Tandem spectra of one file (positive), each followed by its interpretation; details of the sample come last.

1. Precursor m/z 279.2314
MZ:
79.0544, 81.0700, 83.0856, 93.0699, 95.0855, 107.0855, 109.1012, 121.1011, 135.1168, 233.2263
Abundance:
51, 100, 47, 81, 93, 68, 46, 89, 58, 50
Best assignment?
Ion formula C18H31O2+; adduct and structure open. Observed at 784 s.

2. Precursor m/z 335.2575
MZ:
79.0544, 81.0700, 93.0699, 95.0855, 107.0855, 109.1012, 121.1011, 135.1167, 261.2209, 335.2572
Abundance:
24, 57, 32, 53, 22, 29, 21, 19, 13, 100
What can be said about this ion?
Ion formula C21H35O3+; adduct and structure open. Observed at 787 s.

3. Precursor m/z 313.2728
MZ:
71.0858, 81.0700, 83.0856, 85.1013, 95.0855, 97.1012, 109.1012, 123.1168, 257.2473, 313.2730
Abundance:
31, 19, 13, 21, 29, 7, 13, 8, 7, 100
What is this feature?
Ion formula C19H37O3+; adduct and structure open. Likely class: Glycerolipids. Observed at 791 s.

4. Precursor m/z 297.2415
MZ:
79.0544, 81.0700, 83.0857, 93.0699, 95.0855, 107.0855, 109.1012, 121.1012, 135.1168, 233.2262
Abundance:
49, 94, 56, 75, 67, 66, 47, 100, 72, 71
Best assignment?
Ion formula C18H33O3+; adduct and structure open. Observed at 795 s.

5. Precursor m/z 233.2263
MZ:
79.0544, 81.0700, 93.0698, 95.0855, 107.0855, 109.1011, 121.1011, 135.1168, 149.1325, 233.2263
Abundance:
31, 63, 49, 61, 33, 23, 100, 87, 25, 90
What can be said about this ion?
Ion formula C17H29+; adduct and structure open. Possibly an in-source product of scan 4. Observed at 796 s.

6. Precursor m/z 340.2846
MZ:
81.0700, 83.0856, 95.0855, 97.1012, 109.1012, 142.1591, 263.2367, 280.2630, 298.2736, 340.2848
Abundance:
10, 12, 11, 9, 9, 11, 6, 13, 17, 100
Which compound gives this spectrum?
Ion formula C20H38NO3+; adduct and structure open. Observed at 806 s.

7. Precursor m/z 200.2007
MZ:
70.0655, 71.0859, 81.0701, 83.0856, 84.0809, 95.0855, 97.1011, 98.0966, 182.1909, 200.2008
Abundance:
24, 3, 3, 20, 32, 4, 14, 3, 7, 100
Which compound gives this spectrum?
Likely formula C12H25NO ([M+H]+, ion C12H26NO+). Observed at 806 s.

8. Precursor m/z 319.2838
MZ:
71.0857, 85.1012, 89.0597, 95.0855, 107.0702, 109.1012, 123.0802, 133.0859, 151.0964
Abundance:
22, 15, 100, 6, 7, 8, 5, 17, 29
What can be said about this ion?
Tentative: Triethylene Glycol Monododecyl Ether (C18H38O4, [M+H]+), CCCCCCCCCCCCOCCOCCOCCO, or a close isomer. Chain isomers are possible. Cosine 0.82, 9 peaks. Observed at 809 s.

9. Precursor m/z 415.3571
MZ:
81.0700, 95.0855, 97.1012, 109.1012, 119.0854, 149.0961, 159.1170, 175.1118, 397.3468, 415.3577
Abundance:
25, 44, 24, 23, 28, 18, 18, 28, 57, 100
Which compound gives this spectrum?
Likely formula C28H46O2 ([M+H]+, ion C28H47O2+). Observed at 814 s.
Chance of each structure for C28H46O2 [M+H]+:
- CC(C)C(C)CCC(C)C1CCC2C3C(C=O)=C4CC(O)CCC4(C)C3CCC12C 0.15
- 7-Ketocampesterol, CC(C)C(C)CCC(C)C1CCC2C3C(=O)C=C4CC(O)CCC4(C)C3CCC12C 0.06
- CCC(CCCC1CCC2C3C(=O)C=C4CC(O)CCC4(C)C3CCC12C)C(C)C 0.05
- CC(C)CCCC(C)C1CCC2C3C(=O)C=C4C(C)(C)OCCC4(C)C3CCC12C 0.04
- not listed 0.70

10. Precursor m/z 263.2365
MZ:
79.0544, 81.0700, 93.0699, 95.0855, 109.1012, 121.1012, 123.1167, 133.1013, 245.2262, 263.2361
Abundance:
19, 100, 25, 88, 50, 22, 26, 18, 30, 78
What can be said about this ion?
Ion formula C18H31O+; adduct and structure open. Observed at 815 s.

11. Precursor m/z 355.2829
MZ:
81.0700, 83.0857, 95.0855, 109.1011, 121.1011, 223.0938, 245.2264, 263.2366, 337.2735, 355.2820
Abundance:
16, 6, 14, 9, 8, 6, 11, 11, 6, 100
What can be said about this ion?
Level 3: C21H38O4 | [M+H]+ | MG 18:2 or isomer. Double-bond position and branching are not determined. Observed at 815 s.

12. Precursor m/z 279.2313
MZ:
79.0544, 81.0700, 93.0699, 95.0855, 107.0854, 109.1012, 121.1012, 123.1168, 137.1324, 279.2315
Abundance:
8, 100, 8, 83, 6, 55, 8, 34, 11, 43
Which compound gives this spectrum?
Lipid FA 18:3 (C18H30O2, [M+H]+), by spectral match. Observed at 817 s.

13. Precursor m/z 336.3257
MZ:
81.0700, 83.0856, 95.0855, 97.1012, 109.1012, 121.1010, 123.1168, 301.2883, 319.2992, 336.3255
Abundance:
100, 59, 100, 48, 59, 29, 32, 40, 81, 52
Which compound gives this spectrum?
Likely formula C22H41NO ([M+H]+, ion C22H42NO+). Observed at 823 s.

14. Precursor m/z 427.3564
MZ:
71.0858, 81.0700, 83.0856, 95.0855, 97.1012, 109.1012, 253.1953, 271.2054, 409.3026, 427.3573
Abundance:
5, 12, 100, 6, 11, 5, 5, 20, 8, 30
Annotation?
Ion formula C29H47O2+; adduct and structure open. Likely class: Steroids and steroid derivatives. Observed at 826 s.

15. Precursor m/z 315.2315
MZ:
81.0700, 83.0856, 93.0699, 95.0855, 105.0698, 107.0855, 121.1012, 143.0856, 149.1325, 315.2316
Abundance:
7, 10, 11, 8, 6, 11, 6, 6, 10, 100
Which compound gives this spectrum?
Ion formula C21H31O2+; adduct and structure open. Observed at 828 s.

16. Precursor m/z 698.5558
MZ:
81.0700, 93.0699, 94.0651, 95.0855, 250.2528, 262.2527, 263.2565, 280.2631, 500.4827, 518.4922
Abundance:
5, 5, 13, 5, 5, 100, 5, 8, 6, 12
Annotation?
Likely formula C40H75NO8 ([M+H]+, ion C40H76NO8+). Observed at 828 s.

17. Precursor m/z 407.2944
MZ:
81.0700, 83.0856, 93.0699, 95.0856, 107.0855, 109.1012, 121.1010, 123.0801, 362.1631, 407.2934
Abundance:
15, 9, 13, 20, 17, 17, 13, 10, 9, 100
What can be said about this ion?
Ion formula C28H39O2+; adduct and structure open. Another ion of the same compound would help confirm this. Observed at 829 s.

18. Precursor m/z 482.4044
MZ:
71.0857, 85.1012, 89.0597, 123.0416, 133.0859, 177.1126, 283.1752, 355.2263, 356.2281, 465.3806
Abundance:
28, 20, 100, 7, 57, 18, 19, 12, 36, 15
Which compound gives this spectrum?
Likely formula C25H52O7 ([M+NH4]+, ion C25H56NO7+). Observed at 832 s.
Chance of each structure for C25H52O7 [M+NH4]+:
- CCCCCCCCCCCCCOCCOCCOCCOCCOCCOCCO 0.48
- not listed 0.52

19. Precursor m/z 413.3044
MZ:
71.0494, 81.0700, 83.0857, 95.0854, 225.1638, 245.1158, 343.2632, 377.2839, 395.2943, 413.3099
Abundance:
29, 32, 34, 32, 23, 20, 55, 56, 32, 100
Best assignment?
Unassigned. Observed at 843 s.

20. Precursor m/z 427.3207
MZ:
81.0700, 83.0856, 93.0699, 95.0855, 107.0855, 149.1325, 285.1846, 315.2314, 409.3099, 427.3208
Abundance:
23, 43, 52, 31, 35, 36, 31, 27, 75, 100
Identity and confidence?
Ion formula C28H43O3+; adduct and structure open. Observed at 844 s.

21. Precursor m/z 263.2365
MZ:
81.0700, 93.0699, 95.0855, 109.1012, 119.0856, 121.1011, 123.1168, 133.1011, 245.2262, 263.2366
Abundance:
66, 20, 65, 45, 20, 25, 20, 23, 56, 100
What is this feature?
Ion formula C18H31O+; adduct and structure open. Likely class: Fatty Acyls. Observed at 848 s.

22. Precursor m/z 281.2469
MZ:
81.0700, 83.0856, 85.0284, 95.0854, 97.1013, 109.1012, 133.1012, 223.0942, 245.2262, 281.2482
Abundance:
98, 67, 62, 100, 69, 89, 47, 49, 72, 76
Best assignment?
Ion formula C18H33O2+; adduct and structure open. Observed at 848 s.

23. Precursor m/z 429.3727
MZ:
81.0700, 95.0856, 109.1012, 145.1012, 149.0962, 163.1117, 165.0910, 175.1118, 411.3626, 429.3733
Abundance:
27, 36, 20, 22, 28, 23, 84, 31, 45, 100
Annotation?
Likely formula C29H48O2 ([M+H]+, ion C29H49O2+). Likely class: Steroids and steroid derivatives. Observed at 860 s.
Chance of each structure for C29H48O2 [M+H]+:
- CCC(CCC(C)C1CCC2C3C(=O)C=C4CC(O)CCC4(C)C3CCC12C)C(C)C 0.45
- Stigmastane-3,6-dione, CCC(CCC(C)C1CCC2C3CC(=O)C4CC(=O)CCC4(C)C3CCC12C)C(C)C 0.17
- 1alpha-Hydroxyvitamin D5, C=C1C(=CC=C2CCCC3(C)C2CCC3C(C)CCC(CC)C(C)C)CC(O)CC1O 0.07
- CCC(CCC(C)C1CCC2C3C(=O)C(=O)C4CCCCC4(C)C3CCC12C)C(C)C 0.07
- not listed 0.24

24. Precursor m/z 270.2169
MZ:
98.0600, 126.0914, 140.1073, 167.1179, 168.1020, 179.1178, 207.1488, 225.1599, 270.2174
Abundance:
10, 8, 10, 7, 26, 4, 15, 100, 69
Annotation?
Likely formula C14H27N3O2 ([M+H]+, ion C14H28N3O2+). Observed at 861 s.

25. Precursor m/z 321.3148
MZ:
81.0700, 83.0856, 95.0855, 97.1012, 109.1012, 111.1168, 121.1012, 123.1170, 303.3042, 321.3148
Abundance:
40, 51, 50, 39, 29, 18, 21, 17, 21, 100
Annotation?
Ion formula C22H41O+; adduct and structure open. Observed at 862 s.

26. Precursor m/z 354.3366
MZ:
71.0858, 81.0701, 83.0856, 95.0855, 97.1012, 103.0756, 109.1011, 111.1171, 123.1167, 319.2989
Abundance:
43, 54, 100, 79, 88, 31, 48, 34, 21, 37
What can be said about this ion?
Ion formula C22H44NO2+; adduct and structure open. Observed at 873 s.

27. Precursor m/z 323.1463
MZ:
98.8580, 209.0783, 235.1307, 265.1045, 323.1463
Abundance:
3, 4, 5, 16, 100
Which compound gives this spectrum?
Ion formula C15H24NaO6+; adduct and structure open. Observed at 887 s.

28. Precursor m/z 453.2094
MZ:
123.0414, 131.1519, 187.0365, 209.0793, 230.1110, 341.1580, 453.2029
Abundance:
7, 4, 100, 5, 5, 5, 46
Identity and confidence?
Unassigned. Observed at 888 s.

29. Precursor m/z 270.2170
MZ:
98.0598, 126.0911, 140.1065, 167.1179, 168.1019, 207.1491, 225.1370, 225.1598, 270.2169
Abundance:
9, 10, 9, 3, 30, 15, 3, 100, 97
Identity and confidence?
Likely formula C14H27N3O2 ([M+H]+, ion C14H28N3O2+). Observed at 897 s.

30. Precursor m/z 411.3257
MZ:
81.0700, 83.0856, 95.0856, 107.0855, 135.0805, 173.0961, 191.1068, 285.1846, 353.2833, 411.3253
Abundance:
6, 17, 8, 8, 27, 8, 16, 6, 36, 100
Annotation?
Ion formula C28H43O2+; adduct and structure open. Observed at 904 s.
Chance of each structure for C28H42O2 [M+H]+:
- C=C(CCC(C)C1CCC2C(CCc3cc(O)ccc3C)C(=O)CCC12C)C(C)C 0.08
- COc1ccc(C)c(CCC2C(=O)CCC3(C)C(C(C)CCC=C(C)C)CCC23)c1 (in silico) 0.03
- not listed 0.89

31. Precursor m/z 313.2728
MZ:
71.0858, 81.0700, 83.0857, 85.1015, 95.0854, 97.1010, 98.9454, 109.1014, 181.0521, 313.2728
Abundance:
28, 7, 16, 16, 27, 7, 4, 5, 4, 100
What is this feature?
Ion formula C19H37O3+; adduct and structure open. Observed at 905 s.

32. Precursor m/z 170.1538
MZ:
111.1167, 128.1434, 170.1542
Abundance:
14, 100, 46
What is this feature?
Likely formula C10H19NO ([M+H]+, ion C10H20NO+). Observed at 916 s.

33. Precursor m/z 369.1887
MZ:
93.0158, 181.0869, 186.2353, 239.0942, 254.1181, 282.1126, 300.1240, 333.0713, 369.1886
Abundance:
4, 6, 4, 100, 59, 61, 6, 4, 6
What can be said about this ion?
Unassigned. Observed at 917 s.

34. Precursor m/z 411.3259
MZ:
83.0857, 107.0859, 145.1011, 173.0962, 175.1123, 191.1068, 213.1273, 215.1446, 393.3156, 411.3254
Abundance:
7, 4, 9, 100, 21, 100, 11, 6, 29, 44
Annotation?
Ion formula C28H43O2+; adduct and structure open. Likely class: Steroids and steroid derivatives. Observed at 925 s.

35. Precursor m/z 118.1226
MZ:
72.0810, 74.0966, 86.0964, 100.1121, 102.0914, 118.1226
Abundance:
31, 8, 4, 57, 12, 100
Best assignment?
[M+H]+ of C6H15NO: N,N-Diethylethanolamine, CCN(CC)CCO. Likely class: Organonitrogen compounds. Observed at 929 s.
Chance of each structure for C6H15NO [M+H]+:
- N,N-Diethylethanolamine, CCN(CC)CCO 0.96
- not listed 0.04

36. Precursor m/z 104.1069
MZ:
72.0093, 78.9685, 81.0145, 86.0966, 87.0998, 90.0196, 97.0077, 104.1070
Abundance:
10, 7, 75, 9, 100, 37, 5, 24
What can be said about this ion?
No annotation. Observed at 930 s.

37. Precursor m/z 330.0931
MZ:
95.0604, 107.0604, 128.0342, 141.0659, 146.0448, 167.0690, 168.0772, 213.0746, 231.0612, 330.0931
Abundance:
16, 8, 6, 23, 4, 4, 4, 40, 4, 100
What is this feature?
Ion formula probably C12H16N3O8+. Observed at 934 s.

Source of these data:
Organism or sample type: Ampelomyces
Mass spectrometer: Q Exactive
Extract: methanol-water (1:1)
Material: fungal Mycelia
Method: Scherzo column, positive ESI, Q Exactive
Study: Tomato Endophyte Positive Mode
Keywords: Tomato, Endophyte
